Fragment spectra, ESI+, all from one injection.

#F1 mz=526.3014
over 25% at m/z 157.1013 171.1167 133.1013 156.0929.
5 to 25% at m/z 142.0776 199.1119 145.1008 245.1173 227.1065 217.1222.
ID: C27H44NO9+; most likely C27H40O9 as [M+NH4]+. No structure assigned. Confidence 0.95. Retention time: 3.0 min.
Peaks: 133.1013 C10H13+; 142.0776 C11H10+•; 145.1008 C11H13+; 156.0929 C12H12+•; 157.1013 C12H13+; 171.1167 C13H15+; 199.1119 C14H15O+; 217.1222 C14H17O2+; 227.1065 C15H15O2+; 245.1173 C15H17O3+

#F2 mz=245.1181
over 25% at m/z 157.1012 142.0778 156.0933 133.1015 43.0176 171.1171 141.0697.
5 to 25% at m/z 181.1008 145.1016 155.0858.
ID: The ion is C15H17O3+. Confidence 1.00. Retention time: 3.1 min.
Peaks: 43.0176 C2H3O+; 133.1015 C10H13+; 141.0697 C11H9+; 142.0778 C11H10+•; 155.0858 C12H11+ (loss of C3H6O3); 156.0933 C12H12+•; 157.1012 C12H13+ (loss of C3H4O3); 171.1171 C13H15+ (loss of C2H2O3); 181.1008 C14H13+ (loss of CH2O2 + H2O)

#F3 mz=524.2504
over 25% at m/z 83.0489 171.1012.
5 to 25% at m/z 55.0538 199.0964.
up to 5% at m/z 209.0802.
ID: C26H38NO10+; most likely C26H34O10 as [M+NH4]+. No structure assigned. Confidence 1.00. Retention time: 3.4 min.
Peaks: 55.0538 C4H7+; 83.0489 C5H7O+; 171.1012 C9H15O3+; 199.0964 C10H15O4+
Ranked candidates for C26H34O10 [M+NH4]+: 42% Neohelmanthicin A, CC=C(C)C(=O)OC(c1cc(OC)c2c(c1)OCO2)C(C)OC(=O)C(C)(O)C(C)OC(=O)C(C)=CC; 58% something else

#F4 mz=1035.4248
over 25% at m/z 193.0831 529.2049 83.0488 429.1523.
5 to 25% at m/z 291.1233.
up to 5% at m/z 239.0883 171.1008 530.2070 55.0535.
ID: The ion is C52H68NaO20+. Class: Benzodioxoles. Confidence 0.93. Retention time: 3.4 min.
Peaks: 83.0488 C5H7O+; 193.0831 C9H14NaO3+; 239.0883 C10H16NaO5+

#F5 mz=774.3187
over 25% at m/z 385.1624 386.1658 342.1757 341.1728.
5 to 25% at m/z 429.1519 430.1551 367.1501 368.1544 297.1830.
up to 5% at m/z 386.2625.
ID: No confident match or formula. Retention time: 3.5 min.

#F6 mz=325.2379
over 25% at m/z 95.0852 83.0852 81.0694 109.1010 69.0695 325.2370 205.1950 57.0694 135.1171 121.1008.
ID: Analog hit: MG 16:1 | [M+H-H2O]+ | delta +13.9793 | +O -H2. That gives C19H33O4+. Reads as CH2 oxidized to a carbonyl. The formula is firmer than the structure. Retention time: 3.7 min.
Peaks: 57.0694 C4H9+; 69.0695 C5H9+; 81.0694 C6H9+; 83.0852 C6H11+; 95.0852 C7H11+; 109.1010 C8H13+; 121.1008 C9H13+; 135.1171 C10H15+; 325.2370 C19H33O4+ precursor

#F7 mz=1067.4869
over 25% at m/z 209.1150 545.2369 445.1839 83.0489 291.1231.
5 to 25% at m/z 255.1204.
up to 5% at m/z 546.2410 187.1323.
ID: The ion is C54H76NaO20+. Class: Benzodioxoles. Confidence 0.93. Retention time: 3.7 min.
Peaks: 83.0489 C5H7O+; 209.1150 C10H18NaO3+; 291.1231 C16H19O5+; 445.1839 C24H29O8+

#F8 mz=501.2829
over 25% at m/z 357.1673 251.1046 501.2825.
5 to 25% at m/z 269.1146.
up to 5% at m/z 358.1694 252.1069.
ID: Not annotated. Retention time: 3.9 min.

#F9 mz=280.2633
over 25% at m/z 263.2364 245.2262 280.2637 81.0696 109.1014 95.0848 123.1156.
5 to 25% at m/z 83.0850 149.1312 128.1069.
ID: The ion is C18H34NO+. Confidence 1.00. Retention time: 3.9 min.
Peaks: 81.0696 C6H9+; 83.0850 C6H11+; 95.0848 C7H11+; 109.1014 C8H13+; 123.1156 C9H15+; 128.1069 C7H14NO+; 149.1312 C11H17+; 245.2262 C18H29+ (loss of H2O + NH3); 263.2364 C18H31O+ (loss of NH3); 280.2637 C18H34NO+ precursor

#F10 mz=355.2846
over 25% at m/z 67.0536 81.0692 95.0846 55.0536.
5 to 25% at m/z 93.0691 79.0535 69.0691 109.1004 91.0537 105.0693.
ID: Tentative: MG 18:2 (C21H38O4, [M+H]+). Retention time: 4.0 min.
Peaks: 55.0536 C4H7+; 67.0536 C5H7+; 69.0691 C5H9+; 79.0535 C6H7+; 81.0692 C6H9+; 91.0537 C7H7+; 93.0691 C7H9+; 95.0846 C7H11+; 105.0693 C8H9+; 109.1004 C8H13+

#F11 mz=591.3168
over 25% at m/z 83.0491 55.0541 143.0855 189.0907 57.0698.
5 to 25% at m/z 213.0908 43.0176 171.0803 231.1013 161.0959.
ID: The ion is C32H47O10+. Confidence 0.97. Retention time: 4.2 min.
Peaks: 43.0176 C2H3O+; 55.0541 C4H7+; 57.0698 C4H9+; 83.0491 C5H7O+; 143.0855 C11H11+; 161.0959 C11H13O+; 171.0803 C12H11O+; 189.0907 C12H13O2+; 213.0908 C14H13O2+; 231.1013 C14H15O3+

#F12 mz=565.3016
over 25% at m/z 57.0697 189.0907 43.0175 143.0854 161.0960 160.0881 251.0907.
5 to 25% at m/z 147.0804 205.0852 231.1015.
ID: The ion is C30H45O10+. Confidence 0.99. Retention time: 4.5 min.
Peaks: 43.0175 C2H3O+; 57.0697 C4H9+; 143.0854 C11H11+; 147.0804 C10H11O+; 160.0881 C11H12O+•; 161.0960 C11H13O+; 189.0907 C12H13O2+; 205.0852 C12H13O3+; 231.1015 C14H15O3+; 251.0907 C13H15O5+

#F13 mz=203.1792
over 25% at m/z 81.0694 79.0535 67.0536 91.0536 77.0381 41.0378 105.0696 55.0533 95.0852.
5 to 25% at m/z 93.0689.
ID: The ion is C15H23+. Confidence 0.92. Retention time: 4.6 min.
Peaks: 41.0378 C3H5+; 55.0533 C4H7+; 67.0536 C5H7+; 77.0381 C6H5+; 79.0535 C6H7+; 81.0694 C6H9+; 91.0536 C7H7+; 93.0689 C7H9+; 95.0852 C7H11+; 105.0696 C8H9+ (loss of C7H14)

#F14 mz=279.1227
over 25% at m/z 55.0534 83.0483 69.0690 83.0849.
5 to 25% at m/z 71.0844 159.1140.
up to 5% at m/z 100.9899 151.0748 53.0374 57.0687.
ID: C15H19O5+; most likely C15H18O5 as [M+H]+. No structure assigned. Confidence 0.95. Retention time: 4.7 min.
Peaks: 55.0534 C4H7+; 69.0690 C5H9+; 71.0844 C5H11+; 83.0483 C5H7O+; 83.0849 C6H11+

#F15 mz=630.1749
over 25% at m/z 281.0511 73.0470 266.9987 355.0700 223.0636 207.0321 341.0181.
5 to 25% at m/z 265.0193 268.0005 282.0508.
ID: Unknown. Retention time: 4.8 min.

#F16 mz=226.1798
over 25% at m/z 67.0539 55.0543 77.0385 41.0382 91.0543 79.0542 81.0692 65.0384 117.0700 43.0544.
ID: The ion is C13H24NO2+. Confidence 0.99. Retention time: 4.9 min.
Peaks: 41.0382 C3H5+; 43.0544 C3H7+; 55.0543 C4H7+; 65.0384 C5H5+; 67.0539 C5H7+; 77.0385 C6H5+; 79.0542 C6H7+; 81.0692 C6H9+; 91.0543 C7H7+; 117.0700 C9H9+

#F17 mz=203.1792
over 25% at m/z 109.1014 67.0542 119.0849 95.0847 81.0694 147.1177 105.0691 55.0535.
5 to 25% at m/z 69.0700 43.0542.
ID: The ion is C15H23+. Confidence 1.00. Retention time: 5.0 min.
Peaks: 43.0542 C3H7+; 55.0535 C4H7+; 67.0542 C5H7+; 69.0700 C5H9+; 81.0694 C6H9+; 95.0847 C7H11+; 105.0691 C8H9+ (loss of C7H14); 109.1014 C8H13+ (loss of C7H10); 119.0849 C9H11+ (loss of C6H12)

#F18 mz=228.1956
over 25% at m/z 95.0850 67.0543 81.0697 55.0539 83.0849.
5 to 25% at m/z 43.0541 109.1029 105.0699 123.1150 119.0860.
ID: The ion is C13H26NO2+. Confidence 0.98. Retention time: 5.1 min.
Peaks: 43.0541 C3H7+; 55.0539 C4H7+; 67.0543 C5H7+; 81.0697 C6H9+; 83.0849 C6H11+; 95.0850 C7H11+; 105.0699 C8H9+; 119.0860 C9H11+

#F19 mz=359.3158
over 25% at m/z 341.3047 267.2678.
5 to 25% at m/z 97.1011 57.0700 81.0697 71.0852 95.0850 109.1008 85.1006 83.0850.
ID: Level 3: C21H42O4 | [M+H]+ | MG 18:0 or isomer. Retention time: 5.3 min.
Peaks: 57.0700 C4H9+; 71.0852 C5H11+; 81.0697 C6H9+; 83.0850 C6H11+; 85.1006 C6H13+; 95.0850 C7H11+; 97.1011 C7H13+; 109.1008 C8H13+; 267.2678 C18H35O+ (loss of C3H8O3); 341.3047 C21H41O3+ (loss of H2O)

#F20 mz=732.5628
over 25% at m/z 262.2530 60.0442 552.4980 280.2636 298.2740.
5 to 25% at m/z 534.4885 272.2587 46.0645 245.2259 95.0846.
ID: C40H78NO10+; most likely C40H77NO10 as [M+H]+. No structure assigned. Confidence 0.96. Retention time: 5.7 min.
Peaks: 46.0645 C2H8N+; 60.0442 C2H6NO+; 95.0846 C7H11+; 245.2259 C18H29+; 262.2530 C18H32N+; 272.2587 C16H34NO2+; 280.2636 C18H34NO+; 298.2740 C18H36NO2+; 534.4885 C34H64NO3+; 552.4980 C34H66NO4+

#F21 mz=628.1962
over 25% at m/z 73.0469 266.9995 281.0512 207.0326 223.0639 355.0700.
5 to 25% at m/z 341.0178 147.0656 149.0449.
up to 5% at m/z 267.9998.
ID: No annotation. Retention time: 6.0 min.

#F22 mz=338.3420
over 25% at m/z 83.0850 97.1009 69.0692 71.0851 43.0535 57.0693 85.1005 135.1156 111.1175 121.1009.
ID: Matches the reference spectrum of FA 22:1 amide: C22H43NO, ion [M+H]+. Retention time: 6.1 min.
Peaks: 57.0693 C4H9+; 69.0692 C5H9+; 71.0851 C5H11+; 83.0850 C6H11+; 85.1005 C6H13+; 97.1009 C7H13+; 121.1009 C9H13+; 135.1156 C10H15+

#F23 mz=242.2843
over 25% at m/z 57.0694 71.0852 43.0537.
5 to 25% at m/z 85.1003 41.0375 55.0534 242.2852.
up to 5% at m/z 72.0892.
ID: The ion is C16H36N+. Confidence 1.00. Retention time: 9.8 min.
Peaks: 41.0375 C3H5+; 43.0537 C3H7+; 55.0534 C4H7+; 57.0694 C4H9+; 71.0852 C5H11+; 85.1003 C6H13+; 242.2852 C16H36N+ precursor

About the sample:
Species: Thapsia garganica
Preparation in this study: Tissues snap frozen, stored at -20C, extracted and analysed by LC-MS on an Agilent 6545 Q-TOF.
Dataset: Thapsia Chemical Defense
Tags: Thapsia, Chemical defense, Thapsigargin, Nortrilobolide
